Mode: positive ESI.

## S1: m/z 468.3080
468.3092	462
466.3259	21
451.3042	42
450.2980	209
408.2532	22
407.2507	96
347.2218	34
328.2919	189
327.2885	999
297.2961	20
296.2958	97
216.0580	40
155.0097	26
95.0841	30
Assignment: Lipid: LPE 17:0 (C22H46NO7P, [M+H]+). The spectrum gives chain length, not branching or attachment site. It comes off at 6.1 min.
Peak formulas, by exact mass: 327.2885 C20H39O3+; 407.2507 C20H40O6P+; 450.2980 C22H45NO6P+; 468.3092 C22H47NO7P+ (precursor)

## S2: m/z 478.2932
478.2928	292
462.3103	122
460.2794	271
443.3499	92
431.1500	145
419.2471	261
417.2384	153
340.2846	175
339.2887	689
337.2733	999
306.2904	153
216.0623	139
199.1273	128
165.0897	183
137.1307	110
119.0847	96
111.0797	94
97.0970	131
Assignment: lysophosphatidylethanolamine; LPE 18:2; C23H44NO7P; [M+H]+. Double-bond position and branching are not determined. It comes off at 6.1 min.
Peak formulas, by exact mass: 111.0797 C7H11O+; 119.0847 C9H11+; 137.1307 C10H17+; 165.0897 C10H13O2+; 337.2733 C21H37O3+; 339.2887 C21H39O3+; 340.2846 C20H38NO3+; 417.2384 C21H38O6P+; 460.2794 C23H43NO6P+; 478.2928 C23H45NO7P+ (precursor)

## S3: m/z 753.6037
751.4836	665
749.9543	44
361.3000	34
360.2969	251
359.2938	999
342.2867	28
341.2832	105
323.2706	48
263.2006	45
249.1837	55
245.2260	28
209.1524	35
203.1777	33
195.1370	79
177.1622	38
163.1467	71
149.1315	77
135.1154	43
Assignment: The ion is C48H81O6+. Class: Steroids and steroid derivatives. It comes off at 6.2 min.
Peak formulas, by exact mass: 135.1154 C10H15+; 149.1315 C11H17+; 163.1467 C12H19+; 195.1370 C12H19O2+; 249.1837 C16H25O2+; 263.2006 C17H27O2+; 323.2706 C24H35+; 341.2832 C24H37O+; 359.2938 C24H39O2+

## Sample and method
Source: Homo sapiens
Mass spectrometer: maXis impact HD
Extract: 90% ethanol-water
Method: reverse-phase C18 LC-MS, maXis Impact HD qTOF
Material: stool (fecal swab)
Title: American Gut Phase 1 - Metabolomics
Tags: human, stool, fecal, metabolome
